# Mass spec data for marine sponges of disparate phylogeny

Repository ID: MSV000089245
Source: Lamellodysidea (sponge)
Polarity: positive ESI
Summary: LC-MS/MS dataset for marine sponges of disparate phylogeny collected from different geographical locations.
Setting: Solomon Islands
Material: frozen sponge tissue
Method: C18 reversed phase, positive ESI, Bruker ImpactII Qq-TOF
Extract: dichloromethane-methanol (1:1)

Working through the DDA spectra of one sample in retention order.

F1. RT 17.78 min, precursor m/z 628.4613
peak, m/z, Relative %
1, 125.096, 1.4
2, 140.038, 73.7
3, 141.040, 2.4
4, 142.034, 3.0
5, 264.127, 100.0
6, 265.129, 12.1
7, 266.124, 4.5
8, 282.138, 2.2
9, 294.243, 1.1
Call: No annotation.

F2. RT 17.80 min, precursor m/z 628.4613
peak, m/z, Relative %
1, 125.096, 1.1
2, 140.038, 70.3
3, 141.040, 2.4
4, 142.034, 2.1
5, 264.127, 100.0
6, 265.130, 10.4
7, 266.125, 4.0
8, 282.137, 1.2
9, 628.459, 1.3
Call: Unknown.

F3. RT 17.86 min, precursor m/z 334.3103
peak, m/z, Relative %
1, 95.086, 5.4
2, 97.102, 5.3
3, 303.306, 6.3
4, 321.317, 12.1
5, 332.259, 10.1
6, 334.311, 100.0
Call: Unassigned.

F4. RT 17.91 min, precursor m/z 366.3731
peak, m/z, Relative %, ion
1, 69.070, 4.4, C5H9+
2, 81.070, 10.9, C6H9+
3, 83.086, 5.8, C6H11+
4, 93.070, 3.2, C7H9+
5, 95.086, 7.8, C7H11+
6, 97.066, 2.7, C6H9O+
7, 97.101, 7.2, C7H13+
8, 100.076, 4.0, C5H10NO+
9, 105.070, 3.0, C8H9+
10, 107.086, 5.4, C8H11+
11, 109.101, 4.1, C8H13+
12, 111.117, 4.8, C8H15+
13, 114.092, 2.6, C6H12NO+
14, 121.101, 5.6, C9H13+
15, 135.117, 2.8, C10H15+
16, 145.102, 2.9, 
17, 149.132, 3.1, C11H17+
18, 157.102, 11.5, 
19, 169.102, 3.1, 
20, 171.117, 3.4, 
21, 183.118, 5.7, 
22, 197.132, 4.1, 
23, 211.148, 4.2, 
24, 225.165, 3.6, 
25, 331.336, 5.8, C24H43+
26, 349.347, 17.5, C24H45O+
27, 350.351, 4.8, 
28, 366.373, 100.0, precursor
Call: The ion is C24H48NO+. Confidence 0.97.

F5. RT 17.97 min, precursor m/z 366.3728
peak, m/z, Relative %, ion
1, 69.071, 4.4, C5H9+
2, 71.086, 2.1, C5H11+
3, 81.070, 4.6, C6H9+
4, 83.086, 9.0, C6H11+
5, 85.102, 1.8, C6H13+
6, 93.070, 3.5, C7H9+
7, 95.086, 5.8, C7H11+
8, 97.065, 3.8, C6H9O+
9, 97.102, 9.2, C7H13+
10, 100.076, 4.1, C5H10NO+
11, 107.086, 3.4, C8H11+
12, 109.101, 3.7, C8H13+
13, 111.081, 3.4, C7H11O+
14, 111.117, 3.8, C8H15+
15, 114.092, 4.5, C6H12NO+
16, 121.101, 3.9, C9H13+
17, 123.117, 1.7, C9H15+
18, 125.096, 2.0, C8H13O+
19, 128.107, 2.5, C7H14NO+
20, 135.117, 3.9, C10H15+
21, 142.123, 1.8, C8H16NO+
22, 149.133, 2.3, C11H17+
23, 226.217, 1.6, C14H28NO+
24, 254.248, 1.7, C16H32NO+
25, 331.336, 5.6, C24H43+
26, 349.346, 20.8, C24H45O+
27, 350.350, 5.3, 
28, 366.373, 100.0, precursor
Call: The ion is C24H48NO+. Class: Fatty Acyls. Confidence 1.00.

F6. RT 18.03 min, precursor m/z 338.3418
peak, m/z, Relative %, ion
1, 69.071, 3.5, C5H9+
2, 81.070, 2.6, C6H9+
3, 83.086, 6.8, C6H11+
4, 88.076, 3.3, C4H10NO+
5, 93.070, 3.0, C7H9+
6, 95.086, 5.7, C7H11+
7, 97.065, 2.3, C6H9O+
8, 97.102, 7.4, C7H13+
9, 100.076, 3.9, C5H10NO+
10, 102.092, 3.0, C5H12NO+
11, 107.086, 3.1, C8H11+
12, 109.102, 3.3, C8H13+
13, 111.081, 2.5, C7H11O+
14, 111.117, 3.2, C8H15+
15, 114.091, 3.9, C6H12NO+
16, 121.101, 2.8, C9H13+
17, 123.117, 2.0, C9H15+
18, 125.096, 1.8, C8H13O+
19, 125.132, 1.8, C9H17+
20, 128.107, 2.7, C7H14NO+
21, 135.117, 2.4, C10H15+
22, 142.123, 2.1, C8H16NO+
23, 149.132, 2.6, C11H17+
24, 212.201, 1.9, C13H26NO+
25, 303.305, 6.8, C22H39+
26, 321.315, 18.3, C22H41O+
27, 322.318, 4.7, 
28, 338.341, 100.0, precursor
Call: The ion is C22H44NO+. Class: Fatty Acyls. Confidence 1.00.

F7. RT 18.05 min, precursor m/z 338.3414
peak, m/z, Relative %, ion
1, 69.070, 3.8, C5H9+
2, 81.070, 3.3, C6H9+
3, 83.086, 7.3, C6H11+
4, 88.076, 2.6, C4H10NO+
5, 93.070, 3.0, C7H9+
6, 95.086, 5.7, C7H11+
7, 97.065, 3.1, C6H9O+
8, 97.102, 6.9, C7H13+
9, 100.076, 4.2, C5H10NO+
10, 102.092, 2.0, C5H12NO+
11, 107.086, 2.7, C8H11+
12, 109.102, 3.5, C8H13+
13, 111.081, 2.7, C7H11O+
14, 111.118, 3.1, 
15, 114.092, 3.9, C6H12NO+
16, 121.101, 3.5, C9H13+
17, 123.117, 2.4, C9H15+
18, 125.097, 1.9, C8H13O+
19, 128.108, 3.5, C7H14NO+
20, 135.117, 3.3, C10H15+
21, 142.123, 2.3, C8H16NO+
22, 149.132, 3.0, C11H17+
23, 170.154, 1.9, C10H20NO+
24, 303.305, 7.9, C22H39+
25, 304.309, 1.9, 
26, 321.316, 17.8, C22H41O+
27, 322.319, 4.7, 
28, 338.342, 100.0, precursor
Call: C22H44NO+; most likely C22H43NO as [M+H]+. No structure assigned. Class: Fatty Acyls. Confidence 0.98.

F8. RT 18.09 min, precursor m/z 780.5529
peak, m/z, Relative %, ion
1, 86.096, 2.4, 
2, 98.097, 1.4, 
3, 104.107, 1.9, 
4, 125.000, 2.5, 
5, 168.079, 1.4, 
6, 184.073, 100.0, C5H15NO4P+
7, 185.076, 6.5, 
8, 196.073, 10.6, C6H15NO4P+
9, 198.089, 1.7, 
10, 777.619, 1.6, 
11, 780.555, 10.8, precursor
Call: Lipid: PC 36:5 (C44H78NO8P, [M+H]+). Only the total of carbons and double bonds is known.

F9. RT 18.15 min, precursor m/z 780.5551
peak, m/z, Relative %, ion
1, 86.097, 2.9, 
2, 98.097, 1.6, 
3, 104.108, 1.9, 
4, 125.000, 3.2, 
5, 168.079, 2.1, 
6, 184.073, 100.0, C5H15NO4P+
7, 185.076, 5.9, 
8, 196.073, 15.8, C6H15NO4P+
9, 198.089, 2.4, 
10, 776.619, 1.5, 
11, 777.619, 2.3, 
12, 780.556, 10.5, precursor
Call: [M+H]+ of PC 36:5, C44H78NO8P (rule-based lipid annotation). Sum composition; the individual chains are not resolved.

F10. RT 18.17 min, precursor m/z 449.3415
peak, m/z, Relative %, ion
1, 81.070, 4.0, C6H9+
2, 83.086, 6.7, C6H11+
3, 93.070, 3.7, C7H9+
4, 95.086, 3.8, C7H11+
5, 97.102, 4.9, C7H13+
6, 133.029, 4.9, C8H5O2+
7, 161.060, 5.1, C10H9O2+
8, 171.080, 10.0, C12H11O+
9, 187.075, 35.8, C12H11O2+
10, 188.078, 4.2, 
11, 193.101, 3.6, C15H13+
12, 195.080, 3.9, C14H11O+
13, 197.096, 8.1, C14H13O+
14, 199.075, 7.0, C13H11O2+
15, 211.076, 7.7, C14H11O2+
16, 211.112, 6.3, C15H15O+
17, 213.091, 6.7, C14H13O2+
18, 221.096, 6.9, C16H13O+
19, 223.111, 3.9, C16H15O+
20, 224.084, 6.7, C15H12O2+•
21, 225.091, 13.5, C15H13O2+
22, 225.127, 4.3, C16H17O+
23, 227.106, 5.4, C15H15O2+
24, 235.112, 6.2, C17H15O+
25, 238.099, 6.4, C16H14O2+•
26, 239.106, 5.5, C16H15O2+
27, 253.122, 14.6, C17H17O2+
28, 449.341, 100.0, precursor
Call: Ion formula probably C31H45O2+. Class: Prenol lipids. Confidence 0.88.

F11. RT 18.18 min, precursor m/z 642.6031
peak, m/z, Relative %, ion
1, 81.070, 6.8, C6H9+
2, 95.086, 8.0, C7H11+
3, 109.102, 5.1, C8H13+
4, 121.102, 6.8, C9H13+
5, 129.055, 4.4, C6H9O3+
6, 140.038, 5.5, 
7, 236.237, 16.8, C16H30N+
8, 237.221, 6.9, C16H29O+
9, 238.254, 5.1, C16H32N+
10, 250.254, 17.8, C17H32N+
11, 251.237, 6.7, C17H31O+
12, 254.248, 22.3, C16H32NO+
13, 264.127, 8.1, 
14, 268.264, 35.9, C17H34NO+
15, 269.266, 8.3, 
16, 272.260, 11.6, 
17, 276.126, 4.4, 
18, 286.275, 13.6, 
19, 377.321, 8.7, 
20, 503.447, 26.1, 
21, 504.448, 6.4, 
22, 606.582, 4.7, C39H76NO3+
23, 624.594, 21.4, C39H78NO4+
24, 625.597, 12.3, 
25, 642.604, 100.0, precursor
Call: C39H80NO5+; most likely C39H79NO5 as [M+H]+. No structure assigned. Class: Sphingolipids. Confidence 0.94.

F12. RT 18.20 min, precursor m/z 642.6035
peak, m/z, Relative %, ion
1, 81.070, 5.9, C6H9+
2, 95.085, 6.9, C7H11+
3, 109.101, 4.8, C8H13+
4, 121.101, 7.9, C9H13+
5, 140.038, 4.6, 
6, 235.169, 5.2, C15H23O2+
7, 236.238, 13.3, C16H30N+
8, 250.253, 17.4, C17H32N+
9, 251.238, 8.2, 
10, 254.248, 24.9, C16H32NO+
11, 264.126, 4.5, 
12, 268.264, 36.1, C17H34NO+
13, 269.266, 5.3, 
14, 272.259, 7.6, C16H34NO2+
15, 276.129, 4.5, 
16, 286.274, 15.4, C17H36NO2+
17, 377.321, 16.3, 
18, 378.324, 4.6, 
19, 503.447, 18.3, 
20, 504.452, 5.1, 
21, 606.581, 4.7, C39H76NO3+
22, 624.595, 22.4, C39H78NO4+
23, 625.597, 8.9, 
24, 642.603, 100.0, precursor
Call: C39H80NO5+; most likely C39H79NO5 as [M+H]+. No structure assigned. Confidence 0.93.

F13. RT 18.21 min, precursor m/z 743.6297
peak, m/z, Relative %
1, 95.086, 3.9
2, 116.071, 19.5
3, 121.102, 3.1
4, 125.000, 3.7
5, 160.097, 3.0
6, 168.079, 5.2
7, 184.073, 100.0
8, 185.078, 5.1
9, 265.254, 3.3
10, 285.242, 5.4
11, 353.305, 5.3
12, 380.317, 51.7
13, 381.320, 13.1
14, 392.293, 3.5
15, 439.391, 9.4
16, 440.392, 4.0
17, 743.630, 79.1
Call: Unknown.

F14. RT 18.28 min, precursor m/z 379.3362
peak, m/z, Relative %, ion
1, 81.070, 16.3, C6H9+
2, 83.087, 2.9, 
3, 95.086, 3.0, C7H11+
4, 97.102, 5.2, C7H13+
5, 105.070, 3.6, C8H9+
6, 107.086, 3.4, C8H11+
7, 143.086, 3.9, C11H11+
8, 145.102, 5.1, C11H13+
9, 155.086, 4.5, C12H11+
10, 157.101, 18.7, C12H13+
11, 159.116, 4.0, C12H15+
12, 169.101, 3.2, C13H13+
13, 171.116, 5.4, C13H15+
14, 183.117, 10.1, C14H15+
15, 185.132, 3.3, C14H17+
16, 197.132, 8.1, C15H17+
17, 211.148, 7.7, C16H19+
18, 225.164, 7.2, C17H21+
19, 239.180, 3.7, C18H23+
20, 253.194, 3.8, C19H25+
21, 377.320, 7.1, 
22, 379.336, 100.0, precursor
Call: The ion is C28H43+. Class: Steroids and steroid derivatives. Confidence 0.92.

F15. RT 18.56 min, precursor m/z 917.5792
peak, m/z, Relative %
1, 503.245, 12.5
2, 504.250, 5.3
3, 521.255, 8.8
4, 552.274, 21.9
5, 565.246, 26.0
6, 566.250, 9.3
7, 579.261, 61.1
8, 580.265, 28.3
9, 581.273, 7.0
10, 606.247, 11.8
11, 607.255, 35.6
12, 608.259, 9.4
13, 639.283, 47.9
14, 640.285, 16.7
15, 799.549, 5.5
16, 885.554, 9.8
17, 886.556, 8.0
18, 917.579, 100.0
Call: Unknown.

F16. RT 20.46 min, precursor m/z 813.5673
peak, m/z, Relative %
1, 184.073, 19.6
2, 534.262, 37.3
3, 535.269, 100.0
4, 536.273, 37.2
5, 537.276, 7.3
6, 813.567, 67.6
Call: Not annotated.

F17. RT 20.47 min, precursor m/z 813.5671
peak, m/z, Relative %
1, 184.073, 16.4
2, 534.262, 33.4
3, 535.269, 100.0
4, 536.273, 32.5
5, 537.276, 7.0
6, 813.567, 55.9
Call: Unknown.

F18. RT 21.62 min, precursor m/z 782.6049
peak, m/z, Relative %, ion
1, 86.096, 3.3, 
2, 98.096, 7.7, C6H12N+
3, 124.999, 3.9, 
4, 184.073, 100.0, C5H15NO4P+
5, 185.075, 4.8, 
6, 196.073, 52.9, C6H15NO4P+
7, 197.077, 4.0, 
8, 782.604, 12.0, precursor
Call: Ion formula probably C45H85NO7P+. Confidence 0.85.

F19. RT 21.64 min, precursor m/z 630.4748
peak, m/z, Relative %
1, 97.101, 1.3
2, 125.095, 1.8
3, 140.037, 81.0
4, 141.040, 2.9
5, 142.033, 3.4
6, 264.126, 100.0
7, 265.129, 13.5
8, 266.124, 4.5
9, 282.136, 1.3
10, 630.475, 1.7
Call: Unassigned.

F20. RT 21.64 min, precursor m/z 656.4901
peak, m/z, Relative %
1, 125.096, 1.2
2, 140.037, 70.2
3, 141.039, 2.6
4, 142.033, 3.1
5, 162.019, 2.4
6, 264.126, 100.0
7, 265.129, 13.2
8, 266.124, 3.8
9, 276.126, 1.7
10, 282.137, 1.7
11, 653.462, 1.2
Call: No annotation.

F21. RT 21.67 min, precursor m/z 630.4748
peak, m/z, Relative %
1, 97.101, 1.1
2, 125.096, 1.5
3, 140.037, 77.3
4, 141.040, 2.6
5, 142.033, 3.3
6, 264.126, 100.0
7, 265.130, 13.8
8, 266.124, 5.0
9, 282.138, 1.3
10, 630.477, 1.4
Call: Not annotated.

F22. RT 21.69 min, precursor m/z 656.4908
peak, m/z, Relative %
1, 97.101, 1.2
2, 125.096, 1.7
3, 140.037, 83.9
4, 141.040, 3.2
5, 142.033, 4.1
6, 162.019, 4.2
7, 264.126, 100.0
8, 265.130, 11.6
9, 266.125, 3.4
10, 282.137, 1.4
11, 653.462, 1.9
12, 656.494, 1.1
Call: No annotation.
